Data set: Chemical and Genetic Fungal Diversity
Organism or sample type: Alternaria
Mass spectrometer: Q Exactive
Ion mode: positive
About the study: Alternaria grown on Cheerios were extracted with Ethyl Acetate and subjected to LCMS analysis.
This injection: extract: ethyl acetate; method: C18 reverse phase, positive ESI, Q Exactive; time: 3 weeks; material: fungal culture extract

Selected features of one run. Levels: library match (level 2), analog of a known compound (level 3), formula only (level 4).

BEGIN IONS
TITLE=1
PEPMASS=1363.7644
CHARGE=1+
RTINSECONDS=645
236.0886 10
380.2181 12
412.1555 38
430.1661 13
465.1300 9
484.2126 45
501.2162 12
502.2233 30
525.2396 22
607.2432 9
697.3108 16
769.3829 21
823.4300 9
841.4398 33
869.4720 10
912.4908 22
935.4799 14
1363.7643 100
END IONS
Unknown.

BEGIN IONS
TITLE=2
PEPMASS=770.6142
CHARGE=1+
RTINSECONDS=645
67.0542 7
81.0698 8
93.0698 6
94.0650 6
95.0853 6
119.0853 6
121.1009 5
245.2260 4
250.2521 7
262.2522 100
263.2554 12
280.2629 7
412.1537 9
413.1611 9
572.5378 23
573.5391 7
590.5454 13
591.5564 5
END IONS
Lipid HexCer 38:2;O3 (C44H83NO9, [M+H]+); chains and positions are not fixed.
Peak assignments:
- 67.0542 C5H7+
- 81.0698 C6H9+
- 93.0698 C7H9+
- 94.0650 C6H8N+
- 95.0853 C7H11+
- 119.0853 C9H11+
- 121.1009 C9H13+
- 245.2260 C18H29+
- 250.2521 C17H32N+
- 262.2522 C18H32N+
- 280.2629 C18H34NO+
- 572.5378 C38H70NO2+

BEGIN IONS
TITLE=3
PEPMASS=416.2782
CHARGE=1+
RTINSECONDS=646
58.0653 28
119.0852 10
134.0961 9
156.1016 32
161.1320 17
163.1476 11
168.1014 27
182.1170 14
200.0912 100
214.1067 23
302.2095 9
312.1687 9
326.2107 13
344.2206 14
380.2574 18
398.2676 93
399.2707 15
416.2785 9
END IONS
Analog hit: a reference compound | CCC(C)c1c(O)c(C(=O)C2C3C(C)CC(C)CC3C=CC2C2(C)OC2C)c(O)n1C | [M+H]+ | delta -14.0157 | -CH2. Formula C25H37NO4, [M+H]+. Likely change: one CH2 fewer (demethylated form or lower homolog). The link is tentative.
Peak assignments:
- 119.0852 C9H11+
- 156.1016 C8H14NO2+
- 161.1320 C12H17+
- 163.1476 C12H19+
- 168.1014 C9H14NO2+
- 182.1170 C10H16NO2+
- 200.0912 C9H14NO4+
- 214.1067 C10H16NO4+
- 326.2107 C21H28NO2+ loss of C4H10O2
- 344.2206 C21H30NO3+ loss of C4H8O
- 380.2574 C25H34NO2+ loss of 2 H2O
- 398.2676 C25H36NO3+ loss of H2O
- 416.2785 C25H38NO4+ (precursor)

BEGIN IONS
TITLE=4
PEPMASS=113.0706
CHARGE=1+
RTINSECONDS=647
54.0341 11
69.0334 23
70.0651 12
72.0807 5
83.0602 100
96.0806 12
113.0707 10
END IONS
Ion C5H9N2O+, likely [M+H]+ of C5H8N2O; structure open.
Structure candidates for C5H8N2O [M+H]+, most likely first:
- 2H-pyrimidin-1-ylmethanol, OCN1C=CC=NC1: 0.28
- none of these: 0.72
Peak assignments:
- 54.0341 C3H4N+ loss of C2H5NO
- 69.0334 C4H5O+ loss of CH4N2
- 70.0651 C4H8N+ loss of HNCO
- 83.0602 C4H7N2+ loss of CH2O
- 113.0707 C5H9N2O+ (precursor)

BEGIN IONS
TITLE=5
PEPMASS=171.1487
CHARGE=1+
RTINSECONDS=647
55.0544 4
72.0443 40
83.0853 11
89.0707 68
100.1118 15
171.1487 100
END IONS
Ion C9H19N2O+, likely [M+H]+ of C9H18N2O; structure open.
Peak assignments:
- 55.0544 C4H7+
- 72.0443 C3H6NO+ loss of C6H13N
- 83.0853 C6H11+ loss of C3H8N2O
- 89.0707 C3H9N2O+ loss of C6H10
- 100.1118 C6H14N+ loss of C3H5NO
- 171.1487 C9H19N2O+ (precursor)

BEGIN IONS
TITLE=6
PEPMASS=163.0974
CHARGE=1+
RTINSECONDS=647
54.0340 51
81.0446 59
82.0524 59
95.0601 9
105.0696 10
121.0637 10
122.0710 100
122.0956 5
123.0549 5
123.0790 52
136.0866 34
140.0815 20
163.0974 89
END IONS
The ion is C8H11N4+.
Peak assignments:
- 54.0340 C3H4N+
- 81.0446 C4H5N2+ loss of C4H6N2
- 95.0601 C5H7N2+ loss of C3H4N2
- 121.0637 C6H7N3+•
- 122.0710 C6H8N3+ loss of C2H3N
- 123.0790 C6H9N3+•
- 136.0866 C7H10N3+ loss of HCN
- 163.0974 C8H11N4+ (precursor)

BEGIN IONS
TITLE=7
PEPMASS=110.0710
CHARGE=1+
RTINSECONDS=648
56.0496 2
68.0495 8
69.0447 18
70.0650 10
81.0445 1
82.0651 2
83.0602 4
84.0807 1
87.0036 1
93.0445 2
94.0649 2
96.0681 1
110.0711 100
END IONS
The ion is C5H8N3+.
Peak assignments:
- 56.0496 C3H6N+ loss of C2H2N2
- 68.0495 C4H6N+ loss of CH2N2
- 69.0447 C3H5N2+ loss of C2H3N
- 70.0650 C4H8N+ loss of CN2
- 81.0445 C4H5N2+ loss of CH3N
- 83.0602 C4H7N2+ loss of HCN
- 93.0445 C5H5N2+ loss of NH3
- 110.0711 C5H8N3+ (precursor)

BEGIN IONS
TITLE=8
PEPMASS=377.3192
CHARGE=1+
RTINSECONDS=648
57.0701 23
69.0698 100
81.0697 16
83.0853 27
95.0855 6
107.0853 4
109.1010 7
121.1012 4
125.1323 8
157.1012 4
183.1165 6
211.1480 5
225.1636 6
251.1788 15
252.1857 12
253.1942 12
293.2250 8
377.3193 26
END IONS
The ion is C28H41+. Likely class: Steroids and steroid derivatives.
Peak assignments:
- 57.0701 C4H9+
- 69.0698 C5H9+
- 81.0697 C6H9+
- 83.0853 C6H11+
- 95.0855 C7H11+
- 107.0853 C8H11+
- 109.1010 C8H13+
- 121.1012 C9H13+
- 125.1323 C9H17+
- 157.1012 C12H13+
- 183.1165 C14H15+
- 211.1480 C16H19+
- 225.1636 C17H21+
- 251.1788 C19H23+
- 252.1857 C19H24+•
- 253.1942 C19H25+
- 293.2250 C22H29+ loss of C6H12
- 377.3193 C28H41+ (precursor)

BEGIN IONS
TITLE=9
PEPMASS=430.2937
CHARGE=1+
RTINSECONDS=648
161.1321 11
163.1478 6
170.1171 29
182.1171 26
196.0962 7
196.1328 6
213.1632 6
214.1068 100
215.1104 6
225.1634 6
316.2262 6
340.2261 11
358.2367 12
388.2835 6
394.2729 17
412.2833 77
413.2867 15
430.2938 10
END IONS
[M+H]+ of C26H39NO4; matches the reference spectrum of CCC(C)c1c(O)c(C(=O)C2C3C(C)CC(C)CC3C=CC2C2(C)OC2C)c(O)n1C.
Peak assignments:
- 161.1321 C12H17+
- 163.1478 C12H19+
- 170.1171 C9H16NO2+ from *c1c(O)c(C(C)CC)n(C)c1O
- 182.1171 C10H16NO2+
- 196.0962 C10H14NO3+ from *C(=O)c1c(O)c(C(C)CC)n(C)c1O
- 196.1328 C11H18NO2+
- 213.1632 C16H21+
- 214.1068 C10H16NO4+
- 225.1634 C17H21+
- 316.2262 C20H30NO2+
- 340.2261 C22H30NO2+ loss of C4H10O2
- 358.2367 C22H32NO3+ from *C1C=CC2CC(C)CC(C)C2C1C(=O)c1c(O)c(C(C)CC)n(C)c1O
- 388.2835 C24H38NO3+ loss of C2H2O
- 394.2729 C26H36NO2+ loss of 2 H2O
- 412.2833 C26H38NO3+ loss of H2O
- 430.2938 C26H40NO4+ (precursor)

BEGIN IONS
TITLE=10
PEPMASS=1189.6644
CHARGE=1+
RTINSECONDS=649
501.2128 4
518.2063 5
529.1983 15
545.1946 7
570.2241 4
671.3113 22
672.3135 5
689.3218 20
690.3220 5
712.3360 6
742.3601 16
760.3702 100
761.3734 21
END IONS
Unknown.

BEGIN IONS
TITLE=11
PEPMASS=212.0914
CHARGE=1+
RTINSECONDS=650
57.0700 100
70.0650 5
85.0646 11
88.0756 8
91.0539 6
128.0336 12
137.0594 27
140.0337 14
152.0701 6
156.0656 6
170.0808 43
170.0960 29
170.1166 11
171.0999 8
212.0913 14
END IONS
The ion is C10H14NO4+.
Peak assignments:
- 57.0700 C4H9+
- 70.0650 C4H8N+
- 85.0646 C5H9O+
- 88.0756 C4H10NO+
- 91.0539 C7H7+
- 128.0336 C5H6NO3+ loss of C5H8O
- 137.0594 C8H9O2+ loss of C2H5NO2
- 140.0337 C6H6NO3+ loss of C4H8O
- 152.0701 C8H10NO2+ loss of C2H4O2
- 156.0656 C7H10NO3+ loss of C3H4O
- 170.0808 C8H12NO3+ loss of C2H2O
- 212.0913 C10H14NO4+ (precursor)

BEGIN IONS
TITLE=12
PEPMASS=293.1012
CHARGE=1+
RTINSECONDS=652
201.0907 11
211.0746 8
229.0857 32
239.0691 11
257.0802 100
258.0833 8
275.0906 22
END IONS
Neutral formula C15H16O6 ([M+H]+); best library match Altenuene, SMILES COc1cc(O)c2c(c1)C1=CC(O)C(O)CC1(C)OC2=O. A positional isomer or stereoisomer could give the same spectrum. Class: Organoheterocyclic compounds / Benzopyrans.
Peak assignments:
- 201.0907 C13H13O2+ loss of C2H4O4
- 211.0746 C14H11O2+ loss of CH6O4
- 229.0857 C14H13O3+ loss of CH2O2 + H2O
- 239.0691 C15H11O3+ loss of 3 H2O
- 257.0802 C15H13O4+ loss of 2 H2O
- 275.0906 C15H15O5+ loss of H2O

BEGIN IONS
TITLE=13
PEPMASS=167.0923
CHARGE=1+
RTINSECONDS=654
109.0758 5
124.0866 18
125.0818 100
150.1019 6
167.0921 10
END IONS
Ion C7H11N4O+, likely [M+H]+ of C7H10N4O; structure open.
Structure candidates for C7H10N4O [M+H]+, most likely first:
- CC(=O)Nc1nc(C)nc(C)n1 (in silico): 0.06
- CC(=O)Nc1nnc(C)c(C)n1 (in silico): 0.05
- N-[6-(methylamino)pyrimidin-4-yl]acetamide, CNc1cc(NC(C)=O)ncn1: 0.04
- none of these: 0.85
Peak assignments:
- 109.0758 C6H9N2+ loss of CH2N2O
- 124.0866 C6H10N3+ loss of HNCO
- 125.0818 C5H9N4+ loss of C2H2O
- 167.0921 C7H11N4O+ (precursor)

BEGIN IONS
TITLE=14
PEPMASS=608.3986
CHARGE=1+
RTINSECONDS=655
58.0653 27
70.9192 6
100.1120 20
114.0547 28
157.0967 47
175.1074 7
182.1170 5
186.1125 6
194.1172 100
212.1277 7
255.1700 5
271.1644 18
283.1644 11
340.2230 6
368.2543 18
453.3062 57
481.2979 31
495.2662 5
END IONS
Ion C31H54N5O7+, likely [M+H]+ of C31H53N5O7; structure open. Likely class: Peptidomimetics.
Structure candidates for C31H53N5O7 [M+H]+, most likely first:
- CCC(C)C1NC(=O)C2CCCN2C(=O)C(C(C)CC)OC(=O)CCNC(=O)C(C)N(C)C(=O)C(C(C)CC)N(C)C1=O: 0.07
- CCC(C)C1N=C(O)C2CCCN2C(=O)C(CC(C)C)OC(=O)CCN=C(O)C(C)N(C)C(=O)C(C(C)CC)N(C)C1=O: 0.06
- none of these: 0.87
Peak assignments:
- 58.0653 C3H8N+
- 100.1120 C6H14N+
- 114.0547 C5H8NO2+
- 157.0967 C7H13N2O2+
- 175.1074 C7H15N2O3+
- 182.1170 C10H16NO2+
- 186.1125 C9H16NO3+
- 194.1172 C11H16NO2+
- 212.1277 C11H18NO3+
- 255.1700 C13H23N2O3+
- 271.1644 C13H23N2O4+
- 283.1644 C14H23N2O4+
- 340.2230 C17H30N3O4+
- 368.2543 C19H34N3O4+
- 453.3062 C23H41N4O5+

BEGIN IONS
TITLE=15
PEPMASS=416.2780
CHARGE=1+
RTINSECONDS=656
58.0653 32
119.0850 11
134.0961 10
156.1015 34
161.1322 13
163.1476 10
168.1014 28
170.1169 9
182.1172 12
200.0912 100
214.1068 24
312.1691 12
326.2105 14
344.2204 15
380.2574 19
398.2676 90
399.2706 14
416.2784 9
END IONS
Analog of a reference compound (CCC(C)c1c(O)c(C(=O)C2C3C(C)CC(C)CC3C=CC2C2(C)OC2C)c(O)n1C); mass difference -14.0157, -CH2. Likely C25H37NO4, observed as [M+H]+. Reads as one CH2 fewer (demethylated form or lower homolog). The link is tentative.
Peak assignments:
- 119.0850 C9H11+
- 156.1015 C8H14NO2+
- 161.1322 C12H17+
- 163.1476 C12H19+
- 168.1014 C9H14NO2+
- 170.1169 C9H16NO2+
- 182.1172 C10H16NO2+
- 200.0912 C9H14NO4+
- 214.1068 C10H16NO4+
- 326.2105 C21H28NO2+ loss of C4H10O2
- 344.2204 C21H30NO3+ loss of C4H8O
- 380.2574 C25H34NO2+ loss of 2 H2O
- 398.2676 C25H36NO3+ loss of H2O
- 416.2784 C25H38NO4+ (precursor)

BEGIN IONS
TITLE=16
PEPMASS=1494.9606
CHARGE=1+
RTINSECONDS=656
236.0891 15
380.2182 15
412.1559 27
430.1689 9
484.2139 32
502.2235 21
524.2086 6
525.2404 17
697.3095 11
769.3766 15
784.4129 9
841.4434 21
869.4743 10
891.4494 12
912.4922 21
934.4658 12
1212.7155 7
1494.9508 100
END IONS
Not annotated.

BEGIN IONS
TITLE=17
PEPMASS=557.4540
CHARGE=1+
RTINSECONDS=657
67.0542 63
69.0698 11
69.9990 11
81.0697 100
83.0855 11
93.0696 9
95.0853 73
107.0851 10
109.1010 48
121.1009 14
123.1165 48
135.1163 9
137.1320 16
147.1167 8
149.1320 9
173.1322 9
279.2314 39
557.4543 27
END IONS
The ion is C36H61O4+. Likely class: Fatty Acyls.
Peak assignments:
- 67.0542 C5H7+
- 69.0698 C5H9+
- 81.0697 C6H9+
- 83.0855 C6H11+
- 93.0696 C7H9+
- 95.0853 C7H11+
- 107.0851 C8H11+
- 109.1010 C8H13+
- 121.1009 C9H13+
- 123.1165 C9H15+
- 135.1163 C10H15+
- 137.1320 C10H17+
- 147.1167 C11H15+
- 149.1320 C11H17+
- 173.1322 C13H17+
- 279.2314 C18H31O2+
- 557.4543 C36H61O4+ (precursor)

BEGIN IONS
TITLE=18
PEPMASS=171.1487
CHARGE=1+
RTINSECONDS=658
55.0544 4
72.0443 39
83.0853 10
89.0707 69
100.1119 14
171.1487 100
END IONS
Ion C9H19N2O+, likely [M+H]+ of C9H18N2O; structure open.
Structure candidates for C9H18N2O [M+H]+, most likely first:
- 3-Cyclohexyl-1,1-dimethylurea, CN(C)C(=O)NC1CCCCC1: 0.28
- none of these: 0.72
Peak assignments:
- 55.0544 C4H7+
- 72.0443 C3H6NO+ loss of C6H13N
- 83.0853 C6H11+ loss of C3H8N2O
- 89.0707 C3H9N2O+ loss of C6H10
- 100.1119 C6H14N+ loss of C3H5NO
- 171.1487 C9H19N2O+ (precursor)

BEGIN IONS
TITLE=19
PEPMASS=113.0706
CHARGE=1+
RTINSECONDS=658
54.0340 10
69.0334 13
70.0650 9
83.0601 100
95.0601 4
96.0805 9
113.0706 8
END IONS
The ion is C5H9N2O+.
Peak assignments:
- 54.0340 C3H4N+ loss of C2H5NO
- 69.0334 C4H5O+ loss of CH4N2
- 70.0650 C4H8N+ loss of HNCO
- 83.0601 C4H7N2+ loss of CH2O
- 95.0601 C5H7N2+ loss of H2O
- 113.0706 C5H9N2O+ (precursor)

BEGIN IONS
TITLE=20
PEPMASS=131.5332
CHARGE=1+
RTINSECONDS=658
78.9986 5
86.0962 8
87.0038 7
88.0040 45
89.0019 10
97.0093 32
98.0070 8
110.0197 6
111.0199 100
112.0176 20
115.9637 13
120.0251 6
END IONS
Not annotated.

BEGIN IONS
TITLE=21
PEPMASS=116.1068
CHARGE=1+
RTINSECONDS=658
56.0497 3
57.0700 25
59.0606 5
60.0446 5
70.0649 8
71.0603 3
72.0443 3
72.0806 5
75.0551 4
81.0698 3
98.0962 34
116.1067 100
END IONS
The ion is C6H14NO+.
Peak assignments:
- 56.0497 C3H6N+ loss of C3H8O
- 57.0700 C4H9+ loss of C2H5NO
- 60.0446 C2H6NO+ loss of C4H8
- 70.0649 C4H8N+ loss of C2H6O
- 72.0443 C3H6NO+ loss of C3H8
- 72.0806 C4H10N+ loss of C2H4O
- 81.0698 C6H9+ loss of H2O + NH3
- 98.0962 C6H12N+ loss of H2O
- 116.1067 C6H14NO+ (precursor)

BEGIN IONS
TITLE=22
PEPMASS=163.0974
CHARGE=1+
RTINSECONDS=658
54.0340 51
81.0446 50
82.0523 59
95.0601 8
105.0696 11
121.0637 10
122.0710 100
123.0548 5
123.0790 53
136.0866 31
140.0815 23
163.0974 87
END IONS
The ion is C8H11N4+.
Peak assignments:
- 54.0340 C3H4N+
- 81.0446 C4H5N2+ loss of C4H6N2
- 95.0601 C5H7N2+ loss of C3H4N2
- 121.0637 C6H7N3+•
- 122.0710 C6H8N3+ loss of C2H3N
- 123.0790 C6H9N3+•
- 136.0866 C7H10N3+ loss of HCN
- 163.0974 C8H11N4+ (precursor)

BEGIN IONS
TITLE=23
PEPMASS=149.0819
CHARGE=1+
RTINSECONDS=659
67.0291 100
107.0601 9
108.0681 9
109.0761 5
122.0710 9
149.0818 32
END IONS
The ion is C7H9N4+.
Peak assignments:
- 67.0291 C3H3N2+ loss of C4H6N2
- 107.0601 C6H7N2+ loss of CH2N2
- 109.0761 C6H9N2+ loss of CN2
- 122.0710 C6H8N3+ loss of HCN
- 149.0818 C7H9N4+ (precursor)

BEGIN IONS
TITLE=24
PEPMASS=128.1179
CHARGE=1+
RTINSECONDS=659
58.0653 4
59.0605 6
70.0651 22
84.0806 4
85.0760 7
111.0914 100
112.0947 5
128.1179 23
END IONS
The ion is C6H14N3+.
Structure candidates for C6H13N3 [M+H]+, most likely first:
- (2-methyl-1,4,5,6-tetrahydropyrimidin-6-yl)methanamine, CC1=NCCC(CN)N1: 0.12
- 3-(3-aminopropylamino)propanenitrile, N#CCCNCCCN: 0.06
- none of these: 0.82
Peak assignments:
- 58.0653 C3H8N+ loss of C3H6N2
- 59.0605 C2H7N2+ loss of C4H7N
- 70.0651 C4H8N+ loss of C2H6N2
- 84.0806 C5H10N+ loss of CH4N2
- 85.0760 C4H9N2+ loss of C2H5N
- 111.0914 C6H11N2+ loss of NH3
- 128.1179 C6H14N3+ (precursor)

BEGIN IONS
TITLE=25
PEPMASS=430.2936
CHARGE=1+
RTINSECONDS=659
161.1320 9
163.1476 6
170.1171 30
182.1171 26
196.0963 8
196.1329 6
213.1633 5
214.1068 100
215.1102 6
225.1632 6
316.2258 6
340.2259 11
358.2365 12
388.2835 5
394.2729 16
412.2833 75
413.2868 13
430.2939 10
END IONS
[M+H]+ of C26H39NO4; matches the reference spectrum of CCC(C)c1c(O)c(C(=O)C2C3C(C)CC(C)CC3C=CC2C2(C)OC2C)c(O)n1C.
Peak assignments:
- 161.1320 C12H17+
- 163.1476 C12H19+
- 170.1171 C9H16NO2+ from *c1c(O)c(C(C)CC)n(C)c1O
- 182.1171 C10H16NO2+
- 196.0963 C10H14NO3+ from *C(=O)c1c(O)c(C(C)CC)n(C)c1O
- 196.1329 C11H18NO2+
- 213.1633 C16H21+
- 214.1068 C10H16NO4+
- 225.1632 C17H21+
- 316.2258 C20H30NO2+
- 340.2259 C22H30NO2+ loss of C4H10O2
- 358.2365 C22H32NO3+ from *C1C=CC2CC(C)CC(C)C2C1C(=O)c1c(O)c(C(C)CC)n(C)c1O
- 388.2835 C24H38NO3+ loss of C2H2O
- 394.2729 C26H36NO2+ loss of 2 H2O
- 412.2833 C26H38NO3+ loss of H2O
- 430.2939 C26H40NO4+ (precursor)

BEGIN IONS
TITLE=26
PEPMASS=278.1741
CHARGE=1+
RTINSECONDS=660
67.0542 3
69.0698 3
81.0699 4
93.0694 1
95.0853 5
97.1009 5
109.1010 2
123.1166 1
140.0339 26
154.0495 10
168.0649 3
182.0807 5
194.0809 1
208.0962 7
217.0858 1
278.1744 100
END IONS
Ion C16H24NO3+, likely [M+H]+ of C16H23NO3; structure open.
Structure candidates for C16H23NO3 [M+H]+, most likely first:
- Cordypyridone B, C=CC1(C)CC(C)CC(C)C1c1c(O)ccn(O)c1=O: 0.33
- CC1CC(C)C2c3c(ccn(O)c3=O)OC(C)C2(C)C1: 0.16
- C=CCC1CC(C)CC(C)C1c1c(O)ccn(O)c1=O: 0.12
- Hypocrellutin A, CC1CC(C)C2c3c(ccn(O)c3=O)OC(C)(C1)C2C: 0.10
- none of these: 0.29
Peak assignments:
- 67.0542 C5H7+
- 69.0698 C5H9+
- 81.0699 C6H9+
- 93.0694 C7H9+
- 95.0853 C7H11+
- 97.1009 C7H13+
- 109.1010 C8H13+
- 123.1166 C9H15+
- 140.0339 C6H6NO3+
- 154.0495 C7H8NO3+
- 168.0649 C8H10NO3+
- 182.0807 C9H12NO3+ loss of C7H12
- 194.0809 C10H12NO3+ loss of C6H12
- 208.0962 C11H14NO3+ loss of C5H10
- 278.1744 C16H24NO3+ (precursor)

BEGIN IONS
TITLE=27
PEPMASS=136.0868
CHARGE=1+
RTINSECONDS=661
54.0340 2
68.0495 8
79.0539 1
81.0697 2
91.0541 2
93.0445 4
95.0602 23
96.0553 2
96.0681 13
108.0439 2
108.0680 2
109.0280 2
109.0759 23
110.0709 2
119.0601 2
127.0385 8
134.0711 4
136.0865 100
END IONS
The ion is C7H10N3+.
Peak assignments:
- 54.0340 C3H4N+ loss of C4H6N2
- 68.0495 C4H6N+ loss of C3H4N2
- 79.0539 C6H7+ loss of CH3N3
- 81.0697 C6H9+ loss of CHN3
- 93.0445 C5H5N2+ loss of C2H5N
- 95.0602 C5H7N2+ loss of C2H3N
- 96.0553 C4H6N3+ loss of C3H4
- 109.0759 C6H9N2+ loss of HCN
- 110.0709 C5H8N3+ loss of C2H2
- 119.0601 C7H7N2+ loss of NH3
- 136.0865 C7H10N3+ (precursor)

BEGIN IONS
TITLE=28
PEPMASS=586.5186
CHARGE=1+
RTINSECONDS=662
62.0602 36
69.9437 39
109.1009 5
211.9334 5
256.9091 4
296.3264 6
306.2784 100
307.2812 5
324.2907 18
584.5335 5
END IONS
Unknown.

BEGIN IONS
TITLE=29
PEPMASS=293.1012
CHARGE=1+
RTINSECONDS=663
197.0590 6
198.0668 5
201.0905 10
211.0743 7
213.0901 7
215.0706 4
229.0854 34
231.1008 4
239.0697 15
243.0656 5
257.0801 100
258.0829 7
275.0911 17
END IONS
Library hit: Altenuene; C15H16O6; [M+H]+; c1c(OC)cc(O)c2c1C1=CC(O)C(O)CC1(C)OC2=O. Compound class: Organoheterocyclic compounds > Benzopyrans.
Peak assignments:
- 197.0590 C13H9O2+ loss of C2H8O4
- 201.0905 C13H13O2+ loss of C2H4O4
- 211.0743 C14H11O2+ loss of CH6O4
- 213.0901 C14H13O2+ loss of CH4O4
- 215.0706 C13H11O3+ loss of C2H6O3
- 229.0854 C14H13O3+ loss of CH2O2 + H2O
- 231.1008 C14H15O3+ loss of CH2O3
- 239.0697 C15H11O3+ loss of 3 H2O
- 257.0801 C15H13O4+ loss of 2 H2O
- 275.0911 C15H15O5+ loss of H2O
